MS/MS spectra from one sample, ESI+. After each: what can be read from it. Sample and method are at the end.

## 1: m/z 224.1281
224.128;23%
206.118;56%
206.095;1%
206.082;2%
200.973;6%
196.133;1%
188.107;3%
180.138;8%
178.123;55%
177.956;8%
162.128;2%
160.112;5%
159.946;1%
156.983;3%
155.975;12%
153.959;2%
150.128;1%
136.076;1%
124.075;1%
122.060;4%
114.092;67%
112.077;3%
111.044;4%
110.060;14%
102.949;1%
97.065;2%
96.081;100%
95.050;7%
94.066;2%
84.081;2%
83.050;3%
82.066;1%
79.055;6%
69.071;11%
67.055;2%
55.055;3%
Ion formula C12H18NO3+; adduct and structure open. Estimated probability 1.00. Elutes at 182 s.
Peak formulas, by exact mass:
  224.128: C12H18NO3+ (precursor)
  206.118: C12H16NO2+ (loss of H2O)
  180.138: C11H18NO+ (loss of CO2)
  178.123: C11H16NO+ (loss of CH2O2)
  160.112: C11H14N+ (loss of CH2O2 + H2O)
  114.092: C6H12NO+
  111.044: C6H7O2+
  110.060: C6H8NO+
  96.081: C6H10N+
  95.050: C6H7O+
  79.055: C6H7+
  69.071: C5H9+

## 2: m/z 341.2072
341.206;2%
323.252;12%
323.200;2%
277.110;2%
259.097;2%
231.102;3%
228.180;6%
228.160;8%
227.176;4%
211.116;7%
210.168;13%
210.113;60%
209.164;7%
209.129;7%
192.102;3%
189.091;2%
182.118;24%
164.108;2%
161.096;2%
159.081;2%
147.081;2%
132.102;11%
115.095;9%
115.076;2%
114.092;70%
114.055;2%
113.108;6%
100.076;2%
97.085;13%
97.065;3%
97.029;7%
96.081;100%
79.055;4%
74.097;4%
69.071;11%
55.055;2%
C17H29N2O5+; most likely C17H28N2O5 as [M+H]+. No structure assigned. Estimated probability 0.86. Elutes at 203 s.
Possible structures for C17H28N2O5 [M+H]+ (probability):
  CC(=O)C=CC(=O)NCCCCCC(=O)NCCCCCC(=O)O (in silico) (0.17)
  not listed (0.83)
Peak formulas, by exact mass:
  341.206: C17H29N2O5+ (precursor)
  228.160: C12H22NO3+
  210.113: C11H16NO3+
  209.129: C11H17N2O2+
  182.118: C10H16NO2+
  132.102: C6H14NO2+
  114.092: C6H12NO+
  113.108: C6H13N2+
  97.029: C5H5O2+
  96.081: C6H10N+
  79.055: C6H7+
  69.071: C5H9+

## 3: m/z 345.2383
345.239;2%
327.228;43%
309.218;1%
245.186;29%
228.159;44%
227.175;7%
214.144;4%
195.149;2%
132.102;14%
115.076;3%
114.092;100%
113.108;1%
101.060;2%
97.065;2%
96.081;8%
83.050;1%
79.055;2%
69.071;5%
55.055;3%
C17H33N2O5+; most likely C17H32N2O5 as [M+H]+. No structure assigned. Likely class: Fatty Acyls. Estimated probability 1.00. Elutes at 202 s.
Peak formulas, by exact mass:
  345.239: C17H33N2O5+ (precursor)
  245.186: C12H25N2O3+
  228.159: C12H22NO3+
  227.175: C12H23N2O2+
  132.102: C6H14NO2+
  114.092: C6H12NO+
  96.081: C6H10N+
  69.071: C5H9+

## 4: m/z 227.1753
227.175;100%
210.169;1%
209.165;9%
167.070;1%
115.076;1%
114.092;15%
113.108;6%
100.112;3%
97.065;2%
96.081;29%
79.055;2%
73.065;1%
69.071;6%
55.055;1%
Ion formula C12H23N2O2+; adduct and structure open. Estimated probability 0.99. Elutes at 182 s.
Peak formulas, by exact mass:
  227.175: C12H23N2O2+ (precursor)
  209.165: C12H21N2O+ (loss of H2O)
  115.076: C6H11O2+
  114.092: C6H12NO+
  113.108: C6H13N2+
  100.112: C6H14N+
  97.065: C6H9O+
  96.081: C6H10N+
  79.055: C6H7+
  69.071: C5H9+

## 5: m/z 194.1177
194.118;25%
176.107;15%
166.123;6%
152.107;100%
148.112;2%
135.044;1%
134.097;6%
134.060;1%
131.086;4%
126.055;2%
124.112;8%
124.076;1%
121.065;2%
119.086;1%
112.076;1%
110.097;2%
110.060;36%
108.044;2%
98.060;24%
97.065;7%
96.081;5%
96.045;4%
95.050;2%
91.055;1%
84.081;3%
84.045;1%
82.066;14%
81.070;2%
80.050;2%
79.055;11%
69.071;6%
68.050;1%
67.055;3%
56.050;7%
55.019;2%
Ion formula C11H16NO2+; adduct and structure open. Estimated probability 1.00. Elutes at 203 s.
Peak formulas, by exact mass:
  194.118: C11H16NO2+ (precursor)
  176.107: C11H14NO+ (loss of H2O)
  166.123: C10H16NO+ (loss of CO)
  152.107: C9H14NO+ (loss of C2H2O)
  134.097: C9H12N+ (loss of C2H4O2)
  124.112: C8H14N+ (loss of C3H2O2)
  110.060: C6H8NO+ (loss of C5H8O)
  98.060: C5H8NO+ (loss of C6H8O)
  97.065: C6H9O+ (loss of C5H7NO)
  96.081: C6H10N+ (loss of C5H6O2)
  96.045: C5H6NO+ (loss of C6H10O)
  82.066: C5H8N+
  79.055: C6H7+
  69.071: C5H9+
  56.050: C3H6N+

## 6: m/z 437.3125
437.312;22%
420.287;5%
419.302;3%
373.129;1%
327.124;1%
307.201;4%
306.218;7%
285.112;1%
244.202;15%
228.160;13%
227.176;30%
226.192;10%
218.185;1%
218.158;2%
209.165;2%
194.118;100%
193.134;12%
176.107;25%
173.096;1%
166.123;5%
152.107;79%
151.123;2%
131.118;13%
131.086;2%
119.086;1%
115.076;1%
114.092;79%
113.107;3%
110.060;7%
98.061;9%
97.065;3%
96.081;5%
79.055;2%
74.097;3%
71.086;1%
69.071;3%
Best ion formula, uncertain: C23H41N4O4+. Estimated probability 0.87. Elutes at 209 s.
Peak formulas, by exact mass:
  437.312: C23H41N4O4+ (precursor)
  420.287: C23H38N3O4+ (loss of NH3)
  306.218: C17H28N3O2+
  244.202: C12H26N3O2+
  228.160: C12H22NO3+
  227.176: C12H23N2O2+
  226.192: C12H24N3O+
  194.118: C11H16NO2+
  193.134: C11H17N2O+
  176.107: C11H14NO+
  166.123: C10H16NO+
  152.107: C9H14NO+
  131.118: C6H15N2O+
  114.092: C6H12NO+
  110.060: C6H8NO+
  98.061: C5H8NO+
  96.081: C6H10N+

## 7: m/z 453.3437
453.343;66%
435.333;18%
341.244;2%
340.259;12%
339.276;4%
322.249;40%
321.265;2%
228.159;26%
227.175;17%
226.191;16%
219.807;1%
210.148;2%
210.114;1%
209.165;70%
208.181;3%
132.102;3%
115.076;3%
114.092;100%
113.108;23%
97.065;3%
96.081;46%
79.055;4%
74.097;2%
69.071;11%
Ion formula C24H45N4O4+; adduct and structure open. Likely class: Lactams. Estimated probability 0.99. Elutes at 204 s.
Peak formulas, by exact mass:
  453.343: C24H45N4O4+ (precursor)
  228.159: C12H22NO3+
  227.175: C12H23N2O2+
  226.191: C12H24N3O+
  209.165: C12H21N2O+
  114.092: C6H12NO+
  113.108: C6H13N2+
  96.081: C6H10N+
  69.071: C5H9+

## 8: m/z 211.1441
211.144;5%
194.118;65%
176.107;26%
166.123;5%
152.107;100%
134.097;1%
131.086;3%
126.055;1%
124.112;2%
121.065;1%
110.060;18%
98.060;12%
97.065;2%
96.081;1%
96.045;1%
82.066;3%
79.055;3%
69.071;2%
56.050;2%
Ion formula C11H19N2O2+; adduct and structure open. Estimated probability 1.00. Elutes at 202 s.
Peak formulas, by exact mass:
  211.144: C11H19N2O2+ (precursor)
  194.118: C11H16NO2+ (loss of NH3)
  176.107: C11H14NO+ (loss of H2O + NH3)
  166.123: C10H16NO+ (loss of CH3NO)
  152.107: C9H14NO+ (loss of C2H5NO)
  110.060: C6H8NO+
  98.060: C5H8NO+

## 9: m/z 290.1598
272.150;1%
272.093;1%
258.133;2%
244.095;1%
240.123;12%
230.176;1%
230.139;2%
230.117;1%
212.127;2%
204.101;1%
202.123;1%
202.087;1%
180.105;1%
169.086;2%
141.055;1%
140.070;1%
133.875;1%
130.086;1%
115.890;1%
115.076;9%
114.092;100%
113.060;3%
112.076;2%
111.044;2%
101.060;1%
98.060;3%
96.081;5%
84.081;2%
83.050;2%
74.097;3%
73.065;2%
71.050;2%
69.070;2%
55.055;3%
C13H24NO6+; most likely C13H23NO6 as [M+H]+. No structure assigned. Estimated probability 0.89. Elutes at 187 s.
Peak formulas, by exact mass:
  240.123: C12H18NO4+ (loss of CH6O2)
  115.076: C6H11O2+
  114.092: C6H12NO+
  96.081: C6H10N+

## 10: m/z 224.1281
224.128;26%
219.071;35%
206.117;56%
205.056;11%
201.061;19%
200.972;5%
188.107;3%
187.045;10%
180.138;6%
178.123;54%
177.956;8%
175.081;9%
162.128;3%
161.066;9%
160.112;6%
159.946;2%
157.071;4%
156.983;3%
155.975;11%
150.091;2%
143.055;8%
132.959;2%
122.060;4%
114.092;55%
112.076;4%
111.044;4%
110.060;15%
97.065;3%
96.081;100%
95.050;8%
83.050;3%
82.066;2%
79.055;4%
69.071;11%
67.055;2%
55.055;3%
Ion formula C12H18NO3+; adduct and structure open. Estimated probability 1.00. Elutes at 189 s.
Peak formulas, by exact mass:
  224.128: C12H18NO3+ (precursor)
  206.117: C12H16NO2+ (loss of H2O)
  180.138: C11H18NO+ (loss of CO2)
  178.123: C11H16NO+ (loss of CH2O2)
  160.112: C11H14N+ (loss of CH2O2 + H2O)
  122.060: C7H8NO+
  114.092: C6H12NO+
  110.060: C6H8NO+
  96.081: C6H10N+
  95.050: C6H7O+
  79.055: C6H7+
  69.071: C5H9+

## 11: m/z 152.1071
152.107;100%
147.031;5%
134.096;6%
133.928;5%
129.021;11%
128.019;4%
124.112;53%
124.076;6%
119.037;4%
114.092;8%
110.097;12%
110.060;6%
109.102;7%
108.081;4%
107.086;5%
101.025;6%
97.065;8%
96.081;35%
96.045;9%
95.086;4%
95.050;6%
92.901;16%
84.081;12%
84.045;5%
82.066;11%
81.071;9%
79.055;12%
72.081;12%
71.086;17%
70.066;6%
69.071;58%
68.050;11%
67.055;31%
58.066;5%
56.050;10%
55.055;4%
Ion formula C9H14NO+; adduct and structure open. Estimated probability 1.00. Elutes at 203 s.
Peak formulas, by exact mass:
  152.107: C9H14NO+ (precursor)
  134.096: C9H12N+ (loss of H2O)
  124.112: C8H14N+ (loss of CO)
  124.076: C7H10NO+ (loss of C2H4)
  114.092: C6H12NO+ (loss of C3H2)
  110.097: C7H12N+ (loss of C2H2O)
  110.060: C6H8NO+ (loss of C3H6)
  109.102: C8H13+ (loss of HNCO)
  108.081: C7H10N+ (loss of C2H4O)
  107.086: C8H11+ (loss of CH3NO)
  97.065: C6H9O+ (loss of C3H5N)
  96.081: C6H10N+ (loss of C3H4O)
  96.045: C5H6NO+ (loss of C4H8)
  95.086: C7H11+ (loss of C2H3NO)
  95.050: C6H7O+ (loss of C3H7N)
  84.081: C5H10N+ (loss of C4H4O)
  84.045: C4H6NO+ (loss of C5H8)
  82.066: C5H8N+ (loss of C4H6O)
  81.071: C6H9+ (loss of C3H5NO)
  79.055: C6H7+ (loss of C3H7NO)
  72.081: C4H10N+ (loss of C5H4O)
  71.086: C5H11+ (loss of C4H3NO)
  70.066: C4H8N+ (loss of C5H6O)
  69.071: C5H9+ (loss of C4H5NO)
  68.050: C4H6N+ (loss of C5H8O)
  67.055: C5H7+ (loss of C4H7NO)
  58.066: C3H8N+ (loss of C6H6O)
  56.050: C3H6N+ (loss of C6H8O)
  55.055: C4H7+ (loss of C5H7NO)

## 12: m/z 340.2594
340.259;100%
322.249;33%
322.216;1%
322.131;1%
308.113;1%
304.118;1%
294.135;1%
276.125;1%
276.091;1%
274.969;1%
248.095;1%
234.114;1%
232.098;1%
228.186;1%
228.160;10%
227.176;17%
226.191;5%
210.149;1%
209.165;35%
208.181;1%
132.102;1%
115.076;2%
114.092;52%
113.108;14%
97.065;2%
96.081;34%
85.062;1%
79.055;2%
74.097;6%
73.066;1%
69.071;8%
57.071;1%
Ion formula C18H34N3O3+; adduct and structure open. Estimated probability 0.99. Elutes at 180 s.
Peak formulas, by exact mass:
  340.259: C18H34N3O3+ (precursor)
  228.160: C12H22NO3+
  227.176: C12H23N2O2+
  226.191: C12H24N3O+
  209.165: C12H21N2O+
  114.092: C6H12NO+
  113.108: C6H13N2+
  96.081: C6H10N+
  79.055: C6H7+
  74.097: C4H12N+
  69.071: C5H9+

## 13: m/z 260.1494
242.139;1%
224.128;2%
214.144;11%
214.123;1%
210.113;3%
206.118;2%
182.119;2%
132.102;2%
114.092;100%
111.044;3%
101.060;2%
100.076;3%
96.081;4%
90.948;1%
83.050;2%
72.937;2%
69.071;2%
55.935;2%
C12H22NO5+; most likely C12H21NO5 as [M+H]+. No structure assigned. Estimated probability 0.97. Elutes at 188 s.
Possible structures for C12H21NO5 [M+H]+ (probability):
  6-(5-carboxypentylamino)-6-oxohexanoic acid, O=C(O)CCCCCNC(=O)CCCCC(=O)O (0.46)
  6-(6-aminohexanoyloxy)-6-oxohexanoic acid, NCCCCCC(=O)OC(=O)CCCCC(=O)O (0.07)
  not listed (0.47)
Peak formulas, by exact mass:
  214.144: C11H20NO3+ (loss of CH2O2)
  114.092: C6H12NO+
  96.081: C6H10N+

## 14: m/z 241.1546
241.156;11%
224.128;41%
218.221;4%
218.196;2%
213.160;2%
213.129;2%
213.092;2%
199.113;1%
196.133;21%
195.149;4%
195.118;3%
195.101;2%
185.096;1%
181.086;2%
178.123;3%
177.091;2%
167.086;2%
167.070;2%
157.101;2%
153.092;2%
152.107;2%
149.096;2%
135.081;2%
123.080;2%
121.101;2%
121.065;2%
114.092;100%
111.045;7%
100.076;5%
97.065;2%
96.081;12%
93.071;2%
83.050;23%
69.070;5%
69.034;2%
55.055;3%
Ion formula C12H21N2O3+; adduct and structure open. Estimated probability 1.00. Elutes at 204 s.
Possible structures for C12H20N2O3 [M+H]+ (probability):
  O=C1CCCCC(=O)NC(=O)CCCCCN1 (in silico) (0.13)
  not listed (0.87)
Peak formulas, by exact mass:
  241.156: C12H21N2O3+ (precursor)
  224.128: C12H18NO3+ (loss of NH3)
  196.133: C11H18NO2+ (loss of CH3NO)
  114.092: C6H12NO+
  111.045: C6H7O2+
  100.076: C5H10NO+
  96.081: C6H10N+
  83.050: C5H7O+
  69.070: C5H9+

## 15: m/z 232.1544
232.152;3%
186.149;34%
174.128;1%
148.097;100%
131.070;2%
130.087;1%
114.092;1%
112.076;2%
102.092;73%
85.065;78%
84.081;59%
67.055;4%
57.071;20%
Ion formula C11H22NO4+; adduct and structure open. Likely class: Carboxylic acids and derivatives. Estimated probability 1.00. Elutes at 193 s.
Peak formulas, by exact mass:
  186.149: C10H20NO2+ (loss of CH2O2)
  148.097: C6H14NO3+ (loss of C5H8O)
  102.092: C5H12NO+
  85.065: C5H9O+
  84.081: C5H10N+
  57.071: C4H9+

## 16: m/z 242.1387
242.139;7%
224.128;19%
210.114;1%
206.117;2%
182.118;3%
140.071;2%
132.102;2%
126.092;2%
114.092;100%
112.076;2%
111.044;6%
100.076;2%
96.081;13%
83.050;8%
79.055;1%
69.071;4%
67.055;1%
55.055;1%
Ion formula C12H20NO4+; adduct and structure open. Likely class: Fatty Acyls. Estimated probability 1.00. Elutes at 205 s.
Peak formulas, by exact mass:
  242.139: C12H20NO4+ (precursor)
  224.128: C12H18NO3+ (loss of H2O)
  114.092: C6H12NO+
  111.044: C6H7O2+
  96.081: C6H10N+
  83.050: C5H7O+

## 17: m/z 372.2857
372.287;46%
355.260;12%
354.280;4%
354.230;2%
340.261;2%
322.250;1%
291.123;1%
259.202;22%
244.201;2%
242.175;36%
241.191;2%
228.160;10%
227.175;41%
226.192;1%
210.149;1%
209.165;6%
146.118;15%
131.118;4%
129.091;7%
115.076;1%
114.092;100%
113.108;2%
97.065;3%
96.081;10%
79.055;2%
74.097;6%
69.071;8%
C19H38N3O4+; most likely C19H37N3O4 as [M+H]+. No structure assigned. Likely class: Fatty Acyls. Estimated probability 0.98. Elutes at 189 s.
Possible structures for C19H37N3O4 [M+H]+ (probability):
  COC(=O)CCCCCNC(=O)CCCCCNC(=O)CCCCCN (in silico) (0.17)
  not listed (0.83)
Peak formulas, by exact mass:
  372.287: C19H38N3O4+ (precursor)
  355.260: C19H35N2O4+ (loss of NH3)
  259.202: C13H27N2O3+
  242.175: C13H24NO3+
  228.160: C12H22NO3+
  227.175: C12H23N2O2+
  209.165: C12H21N2O+
  146.118: C7H16NO2+
  129.091: C7H13O2+
  114.092: C6H12NO+
  96.081: C6H10N+
  74.097: C4H12N+
  69.071: C5H9+

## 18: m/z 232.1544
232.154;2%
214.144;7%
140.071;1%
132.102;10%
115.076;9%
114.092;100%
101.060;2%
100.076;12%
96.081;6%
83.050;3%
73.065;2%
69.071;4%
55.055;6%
Ion formula C11H22NO4+; adduct and structure open. Estimated probability 1.00. Elutes at 171 s.
Peak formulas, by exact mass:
  232.154: C11H22NO4+ (precursor)
  214.144: C11H20NO3+ (loss of H2O)
  132.102: C6H14NO2+
  115.076: C6H11O2+
  114.092: C6H12NO+
  100.076: C5H10NO+
  96.081: C6H10N+
  55.055: C4H7+

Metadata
Source given for the study: environmental samples
Acquired on: Q Exactive
Material: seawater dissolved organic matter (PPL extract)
Method: LC-MS/MS positive mode, Q Exactive
Setting: shipboard incubation experiment
Project: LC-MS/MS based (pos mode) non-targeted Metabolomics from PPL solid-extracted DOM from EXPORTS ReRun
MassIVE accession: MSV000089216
